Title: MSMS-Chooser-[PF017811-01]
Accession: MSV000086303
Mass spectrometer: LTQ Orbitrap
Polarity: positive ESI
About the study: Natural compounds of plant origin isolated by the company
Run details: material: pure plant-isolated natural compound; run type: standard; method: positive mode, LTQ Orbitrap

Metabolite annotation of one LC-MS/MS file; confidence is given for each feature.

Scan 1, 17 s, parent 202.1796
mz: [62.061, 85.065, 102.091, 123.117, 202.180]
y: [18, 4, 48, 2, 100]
ann: ["C2H8NO+", "C5H9O+", "C5H12NO+", "C9H15+ loss of C2H9NO2", "C11H24NO2+ (precursor)"]
Interpretation: 4-Hydroxy-1-(2-hydroxyethyl)-2,2,6,6-tetramethylpiperidine, C11H23NO2, [M+H]+, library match (level 2). SMILES CC1(C)CC(O)CC(C)(C)N1CCO

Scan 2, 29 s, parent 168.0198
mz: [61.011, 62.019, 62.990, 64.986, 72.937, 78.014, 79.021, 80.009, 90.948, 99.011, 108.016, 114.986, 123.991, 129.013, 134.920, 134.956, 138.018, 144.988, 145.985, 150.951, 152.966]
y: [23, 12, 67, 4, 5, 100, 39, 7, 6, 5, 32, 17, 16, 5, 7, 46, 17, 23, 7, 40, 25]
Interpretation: Unassigned.

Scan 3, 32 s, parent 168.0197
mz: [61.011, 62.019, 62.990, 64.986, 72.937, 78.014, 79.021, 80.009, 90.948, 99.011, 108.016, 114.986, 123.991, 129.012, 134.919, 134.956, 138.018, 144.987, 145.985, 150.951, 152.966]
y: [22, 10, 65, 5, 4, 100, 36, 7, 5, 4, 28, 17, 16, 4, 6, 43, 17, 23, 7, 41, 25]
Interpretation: Not annotated.

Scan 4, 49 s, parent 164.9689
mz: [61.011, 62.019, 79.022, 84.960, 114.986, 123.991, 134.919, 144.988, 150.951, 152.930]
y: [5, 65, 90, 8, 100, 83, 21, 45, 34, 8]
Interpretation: No confident match or formula.

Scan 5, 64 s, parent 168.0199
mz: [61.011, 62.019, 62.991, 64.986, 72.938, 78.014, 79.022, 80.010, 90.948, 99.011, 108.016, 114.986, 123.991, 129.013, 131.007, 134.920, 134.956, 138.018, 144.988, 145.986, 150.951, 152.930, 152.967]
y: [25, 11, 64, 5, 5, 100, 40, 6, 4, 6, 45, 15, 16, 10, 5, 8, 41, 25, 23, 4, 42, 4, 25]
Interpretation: Unassigned.

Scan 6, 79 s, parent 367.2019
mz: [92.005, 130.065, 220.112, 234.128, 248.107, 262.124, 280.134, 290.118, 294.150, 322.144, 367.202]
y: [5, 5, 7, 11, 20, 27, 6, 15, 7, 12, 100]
ann: [null, "C9H8N+", "C16H14N+", "C17H16N+", "C17H14NO+", "C18H16NO+", "C18H18NO2+ loss of C4H9NO", "C19H16NO2+ loss of C3H11NO", null, "C20H20NO3+ loss of C2H7N", "C22H27N2O3+ (precursor)"]
Interpretation: Composition C22H27N2O3+; not identified further.
Possible structures (probability): CC=C(CN(C)C)C1CC(=O)c2[nH]c3ccccc3c2C=CC1C(=O)OC as [M+H]+, p=0.20 | CC=C1C[N+](C)(C)C2Cc3c([nH]c4ccccc34)C(=O)CC1C2C(=O)OC as [M]+ (in silico), p=0.07 | none of these, p=0.73

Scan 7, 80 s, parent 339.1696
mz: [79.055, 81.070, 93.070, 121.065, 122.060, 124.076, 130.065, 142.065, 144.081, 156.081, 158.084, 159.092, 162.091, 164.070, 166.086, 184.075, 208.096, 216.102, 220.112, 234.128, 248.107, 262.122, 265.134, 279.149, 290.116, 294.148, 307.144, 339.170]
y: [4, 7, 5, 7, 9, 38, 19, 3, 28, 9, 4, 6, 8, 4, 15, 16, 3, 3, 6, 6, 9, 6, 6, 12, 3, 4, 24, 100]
ann: ["C6H7+", "C6H9+", "C7H9+", "C8H9O+", "C7H8NO+", "C7H10NO+", "C9H8N+", "C10H8N+", "C10H10N+", "C11H10N+", "C10H10N2+•", "C10H11N2+", "C10H12NO+", "C9H10NO2+", "C9H12NO2+", "C12H10NO+", "C11H14NO3+", "C13H14NO2+", "C16H14N+", "C17H16N+", "C17H14NO+ loss of C3H9NO2", "C18H16NO+ loss of C2H7NO2", "C17H17N2O+ loss of C3H6O2", "C18H19N2O+ loss of C2H4O2", "C19H16NO2+ loss of CH7NO", "C19H20NO2+ loss of CH3NO", "C19H19N2O2+ loss of CH4O", "C20H23N2O3+ (precursor)"]
Interpretation: Level 4: C20H22N2O3 | [M+H]+.

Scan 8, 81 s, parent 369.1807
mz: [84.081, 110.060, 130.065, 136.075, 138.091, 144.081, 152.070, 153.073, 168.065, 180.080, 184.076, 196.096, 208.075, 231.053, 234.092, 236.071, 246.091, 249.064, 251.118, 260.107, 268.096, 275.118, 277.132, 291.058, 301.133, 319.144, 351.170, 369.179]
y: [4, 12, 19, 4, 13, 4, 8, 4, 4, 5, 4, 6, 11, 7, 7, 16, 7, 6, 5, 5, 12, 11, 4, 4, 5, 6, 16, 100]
ann: ["C5H10N+", "C6H8NO+", "C9H8N+", "C8H10NO+", "C8H12NO+", "C10H10N+", "C8H10NO2+", null, "C8H10NO3+", "C13H10N+", "C12H10NO+", "C10H14NO3+", "C14H10NO+", "C12H9NO4+•", "C16H12NO+", "C15H10NO2+", null, null, "C16H15N2O+", "C18H14NO+", "C16H14NO3+", "C18H15N2O+ loss of C3H10O3", "C15H19NO4+•", null, "C20H17N2O+ loss of CH8O3", "C20H19N2O2+ loss of CH6O2", "C21H23N2O3+ loss of H2O", "C21H25N2O4+ (precursor)"]
Interpretation: Likely formula C21H24N2O4 ([M+H]+, ion C21H25N2O4+). Likely class: Vobasan alkaloids.

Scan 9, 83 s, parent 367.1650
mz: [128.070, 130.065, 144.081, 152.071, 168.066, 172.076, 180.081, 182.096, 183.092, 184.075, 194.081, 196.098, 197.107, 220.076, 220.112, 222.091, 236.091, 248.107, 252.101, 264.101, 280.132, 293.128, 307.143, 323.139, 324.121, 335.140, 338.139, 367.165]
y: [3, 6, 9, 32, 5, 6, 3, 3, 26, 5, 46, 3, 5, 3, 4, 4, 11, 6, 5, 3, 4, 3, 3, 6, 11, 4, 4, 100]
ann: ["C6H10NO2+", "C9H8N+", "C10H10N+", "C8H10NO2+", "C8H10NO3+", "C11H10NO+", "C13H10N+", "C13H12N+", "C12H11N2+", "C12H10NO+", "C10H12NO3+", null, "C13H13N2+", "C15H10NO+", "C16H14N+", "C15H12NO+", "C12H14NO4+", "C17H14NO+", "C16H14NO2+", "C17H14NO2+", "C18H18NO2+ loss of C3H5NO2", "C18H17N2O2+ loss of C3H6O2", "C19H19N2O2+ loss of C2H4O2", "C19H19N2O3+ loss of C2H4O", "C19H18NO4+ loss of C2H5N", "C20H19N2O3+ loss of CH4O", "C20H20NO4+ loss of CH3N", "C21H23N2O4+ (precursor)"]
Interpretation: Likely formula C21H22N2O4 ([M+H]+, ion C21H23N2O4+).
Possible structures for C21H22N2O4 [M+H]+ (probability): COC(=O)C1C2CC(=O)c3[nH]c4ccccc4c3CC1N(C)C=C2C(C)=O, p=0.11 | none of these, p=0.89

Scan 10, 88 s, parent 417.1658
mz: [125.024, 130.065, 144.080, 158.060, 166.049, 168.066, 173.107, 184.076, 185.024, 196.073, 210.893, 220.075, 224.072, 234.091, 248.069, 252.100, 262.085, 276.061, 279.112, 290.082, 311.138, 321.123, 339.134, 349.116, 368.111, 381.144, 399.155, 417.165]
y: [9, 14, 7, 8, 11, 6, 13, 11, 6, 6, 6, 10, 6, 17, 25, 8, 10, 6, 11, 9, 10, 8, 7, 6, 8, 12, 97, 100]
ann: ["C6H5O3+", "C9H8N+", "C10H10N+", "C10H8NO+", "C8H8NO3+", "C8H10NO3+", "C11H13N2+", "C12H10NO+", null, null, null, "C15H10NO+", null, "C16H12NO+", null, "C16H14NO2+", "C14H14O5+•", null, "C17H15N2O2+", "C18H12NO3+", "C18H19N2O3+", "C19H17N2O3+ loss of C2H8O4", "C19H19N2O4+ loss of C2H6O3", null, "C20H18NO6+ loss of CH7NO", "C21H21N2O5+ loss of 2 H2O", "C21H23N2O6+ loss of H2O", "C21H25N2O7+ (precursor)"]
Interpretation: Tentative composition C21H25N2O7+.

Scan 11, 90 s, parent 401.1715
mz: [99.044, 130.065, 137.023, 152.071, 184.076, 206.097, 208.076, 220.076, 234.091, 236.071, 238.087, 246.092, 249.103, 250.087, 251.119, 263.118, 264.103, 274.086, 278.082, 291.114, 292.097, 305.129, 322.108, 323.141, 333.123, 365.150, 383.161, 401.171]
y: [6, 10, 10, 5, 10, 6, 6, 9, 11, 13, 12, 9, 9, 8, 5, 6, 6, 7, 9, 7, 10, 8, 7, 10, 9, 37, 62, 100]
ann: ["C5H7O2+", "C9H8N+", "C7H5O3+", "C8H10NO2+", "C12H10NO+", "C15H12N+", "C14H10NO+", "C15H10NO+", "C16H12NO+", "C15H10NO2+", "C15H12NO2+", null, "C16H13N2O+", "C16H12NO2+", null, "C17H15N2O+", "C17H14NO2+", "C18H12NO2+", null, null, "C18H14NO3+", "C19H17N2O2+ loss of C2H8O4", "C19H16NO4+ loss of C2H9NO2", null, "C20H17N2O3+ loss of CH8O3", "C21H21N2O4+ loss of 2 H2O", "C21H23N2O5+ loss of H2O", "C21H25N2O6+ (precursor)"]
Interpretation: Likely formula C21H24N2O6 ([M+H]+, ion C21H25N2O6+).

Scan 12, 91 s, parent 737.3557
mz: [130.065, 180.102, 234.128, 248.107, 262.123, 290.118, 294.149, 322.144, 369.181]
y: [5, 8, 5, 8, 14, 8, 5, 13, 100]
ann: ["C9H8N+", "C10H14NO2+", "C17H16N+", "C17H14NO+", "C18H16NO+", "C19H16NO2+", "C19H20NO2+", "C20H20NO3+", "C21H25N2O4+"]
Interpretation: Composition C42H49N4O8+; not identified further. Likely class: Vobasan alkaloids.

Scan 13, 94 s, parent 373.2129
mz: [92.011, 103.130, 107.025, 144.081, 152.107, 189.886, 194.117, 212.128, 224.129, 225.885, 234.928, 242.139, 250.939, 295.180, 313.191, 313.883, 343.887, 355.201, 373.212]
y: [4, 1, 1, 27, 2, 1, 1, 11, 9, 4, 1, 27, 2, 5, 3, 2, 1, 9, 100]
ann: [null, null, null, "C10H10N+", "C9H14NO+", null, "C11H16NO2+", "C11H18NO3+", "C12H18NO3+", null, null, "C12H20NO4+", null, "C19H23N2O+ loss of C2H6O3", "C19H25N2O2+ loss of C2H4O2", null, null, "C21H27N2O3+ loss of H2O", "C21H29N2O4+ (precursor)"]
Interpretation: Likely formula C21H28N2O4 ([M+H]+, ion C21H29N2O4+).

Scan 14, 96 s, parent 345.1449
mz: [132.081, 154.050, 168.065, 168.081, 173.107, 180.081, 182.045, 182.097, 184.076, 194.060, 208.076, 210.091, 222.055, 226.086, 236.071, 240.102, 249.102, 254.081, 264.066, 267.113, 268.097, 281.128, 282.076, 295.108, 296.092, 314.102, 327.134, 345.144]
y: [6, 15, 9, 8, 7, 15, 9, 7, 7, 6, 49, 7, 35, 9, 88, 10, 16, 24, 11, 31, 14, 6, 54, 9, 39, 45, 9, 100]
ann: ["C9H10N+", "C7H8NO3+", "C8H10NO3+", "C12H10N+", "C11H13N2+", "C13H10N+", "C8H8NO4+", "C13H12N+", "C12H10NO+", "C13H8NO+", "C14H10NO+", "C14H12NO+", null, "C14H12NO2+", "C15H10NO2+", "C15H14NO2+", "C16H13N2O+ loss of C2H8O4", "C15H12NO3+ loss of C3H9NO2", "C16H10NO3+ loss of C2H11NO2", "C16H15N2O2+ loss of C2H6O3", "C16H14NO3+ loss of C2H7NO2", "C17H17N2O2+ loss of CH2O2 + H2O", "C16H12NO4+ loss of C2H9NO", "C17H15N2O3+ loss of CH6O2", "C17H14NO4+ loss of CH7NO", "C17H16NO5+ loss of CH5N", "C18H19N2O4+ loss of H2O", "C18H21N2O5+ (precursor)"]
Interpretation: Likely formula C18H20N2O5 ([M+H]+, ion C18H21N2O5+).

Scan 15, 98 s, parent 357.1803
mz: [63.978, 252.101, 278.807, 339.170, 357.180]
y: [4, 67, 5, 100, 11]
ann: [null, "C16H14NO2+", null, "C20H23N2O3+ loss of H2O", "C20H25N2O4+ (precursor)"]
Interpretation: Tentative composition C20H25N2O4+.

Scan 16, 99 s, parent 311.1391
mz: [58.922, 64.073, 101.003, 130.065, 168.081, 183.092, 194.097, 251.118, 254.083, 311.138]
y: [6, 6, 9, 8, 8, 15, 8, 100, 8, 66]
ann: [null, null, null, "C9H8N+", "C12H10N+", "C12H11N2+", "C14H12N+", "C16H15N2O+ (*Cc1c(C)[nH]c(C=C2C(O)=Nc3ccccc32)c1C)", null, "C18H19N2O3+ (precursor)"]
Interpretation: [M+H]+ of C18H18N2O3: Orantinib, Cc1[nH]c(C=C2C(O)=Nc3ccccc32)c(C)c1CCC(=O)O. Likely class: Indoles and derivatives.
Possible structures for C18H18N2O3 [M+H]+ (probability): Orantinib, Cc1[nH]c(C=C2C(O)=Nc3ccccc32)c(C)c1CCC(=O)O, p=0.96 | none of these, p=0.04

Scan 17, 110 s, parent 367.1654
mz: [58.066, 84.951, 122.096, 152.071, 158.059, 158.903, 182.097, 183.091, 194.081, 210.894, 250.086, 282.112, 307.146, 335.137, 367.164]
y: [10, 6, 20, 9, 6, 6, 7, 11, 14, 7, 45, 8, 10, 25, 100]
ann: ["C3H8N+", null, "C8H12N+", "C8H10NO2+", "C10H8NO+", null, null, "C12H11N2+", "C10H12NO3+", null, "C16H12NO2+", "C17H16NO3+ loss of C4H7NO", null, "C20H19N2O3+ loss of CH4O", "C21H23N2O4+ (precursor)"]
Interpretation: Composition C21H23N2O4+; not identified further.
Possible structures for C21H22N2O4 [M+H]+ (probability): COC(=O)C1C2CC(=O)c3[nH]c4ccccc4c3CC1N(C)C=C2C(C)=O, p=0.15 | CC=C1CN(C=O)C2Cc3c([nH]c4ccccc34)C(=O)CC1C2C(=O)OC, p=0.06 | none of these, p=0.79

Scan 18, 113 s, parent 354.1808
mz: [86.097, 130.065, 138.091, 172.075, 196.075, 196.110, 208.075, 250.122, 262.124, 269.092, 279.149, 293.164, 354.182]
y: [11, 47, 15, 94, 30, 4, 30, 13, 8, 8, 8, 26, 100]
ann: ["C5H12N+", "C9H8N+", "C8H12NO+", "C11H10NO+", "C13H10NO+", null, "C14H10NO+", "C17H16NO+", "C18H16NO+ loss of C2H8N2O2", "C15H13N2O3+ loss of C5H11N", "C18H19N2O+ loss of C2H5NO2", "C19H21N2O+ loss of CH3NO2", "C20H24N3O3+ (precursor)"]
Interpretation: Level 4: C20H23N3O3 | [M+H]+.

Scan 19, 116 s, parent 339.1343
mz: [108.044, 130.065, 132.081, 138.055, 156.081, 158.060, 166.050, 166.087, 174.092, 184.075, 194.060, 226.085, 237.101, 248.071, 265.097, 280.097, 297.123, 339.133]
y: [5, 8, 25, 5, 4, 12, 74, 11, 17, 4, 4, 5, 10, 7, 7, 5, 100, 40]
ann: ["C6H6NO+", "C9H8N+", "C9H10N+", "C7H8NO2+", "C11H10N+", "C10H8NO+", "C8H8NO3+", "C9H12NO2+", "C11H12NO+", "C12H10NO+", "C13H8NO+", "C14H12NO2+", "C15H13N2O+", "C16H10NO2+ loss of C3H9NO2", "C16H13N2O2+ loss of C3H6O2", "C17H14NO3+ loss of C2H5NO", "C17H17N2O3+ loss of C2H2O", "C19H19N2O4+ (precursor)"]
Interpretation: Likely formula C19H18N2O4 ([M+H]+, ion C19H19N2O4+).

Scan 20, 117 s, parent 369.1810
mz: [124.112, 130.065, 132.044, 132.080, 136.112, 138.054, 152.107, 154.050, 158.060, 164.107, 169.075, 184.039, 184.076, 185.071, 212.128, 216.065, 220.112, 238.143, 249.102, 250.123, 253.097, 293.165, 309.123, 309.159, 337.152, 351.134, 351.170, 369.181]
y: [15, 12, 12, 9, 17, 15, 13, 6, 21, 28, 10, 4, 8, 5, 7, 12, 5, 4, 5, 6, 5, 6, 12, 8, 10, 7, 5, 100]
ann: ["C8H14N+", "C9H8N+", "C8H6NO+", "C9H10N+", "C9H14N+", "C7H8NO2+", "C9H14NO+", "C7H8NO3+", "C10H8NO+", "C10H14NO+", "C11H9N2+", "C11H6NO2+", "C12H10NO+", "C11H9N2O+", "C11H18NO3+", "C12H10NO3+", "C16H14N+", "C13H20NO3+", "C16H13N2O+", "C17H16NO+", "C15H13N2O2+", "C19H21N2O+ loss of C2H4O3", "C18H17N2O3+ loss of C3H8O", "C19H21N2O2+ loss of C2H4O2", null, null, "C21H23N2O3+ loss of H2O", "C21H25N2O4+ (precursor)"]
Interpretation: Likely formula C21H24N2O4 ([M+H]+, ion C21H25N2O4+).
Possible structures for C21H24N2O4 [M+H]+ (probability): CCC1CC2CC3(C(=O)OC)C4=Nc5ccccc5C4(O)CCN(C2=O)C13, p=0.10 | none of these, p=0.90

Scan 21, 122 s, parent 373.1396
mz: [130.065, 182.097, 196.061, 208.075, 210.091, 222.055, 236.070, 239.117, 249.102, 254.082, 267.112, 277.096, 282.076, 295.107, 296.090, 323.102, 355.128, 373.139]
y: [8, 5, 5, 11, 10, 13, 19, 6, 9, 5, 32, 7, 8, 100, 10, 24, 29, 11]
ann: ["C9H8N+", "C13H12N+", "C9H10NO4+", "C14H10NO+", "C14H12NO+", "C14H8NO2+", "C15H10NO2+", "C15H15N2O+", "C16H13N2O+", "C15H12NO3+", "C16H15N2O2+", "C17H13N2O2+ loss of C2H8O4", "C16H12NO4+ loss of C3H9NO2", "C17H15N2O3+ loss of C2H6O3", "C17H14NO4+ loss of C2H7NO2", "C18H15N2O4+ loss of CH6O2", "C19H19N2O5+ loss of H2O", "C19H21N2O6+ (precursor)"]
Interpretation: Likely formula C19H20N2O6 ([M+H]+, ion C19H21N2O6+).

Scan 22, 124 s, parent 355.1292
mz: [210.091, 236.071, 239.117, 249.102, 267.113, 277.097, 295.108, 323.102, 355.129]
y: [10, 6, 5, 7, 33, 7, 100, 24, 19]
ann: ["C14H12NO+", "C15H10NO2+", "C15H15N2O+", "C16H13N2O+", "C16H15N2O2+ loss of C3H4O3", "C17H13N2O2+ loss of C2H6O3", "C17H15N2O3+ loss of C2H4O2", "C18H15N2O4+ loss of CH4O", "C19H19N2O5+ (precursor)"]
Interpretation: Likely formula C19H18N2O5 ([M+H]+, ion C19H19N2O5+).
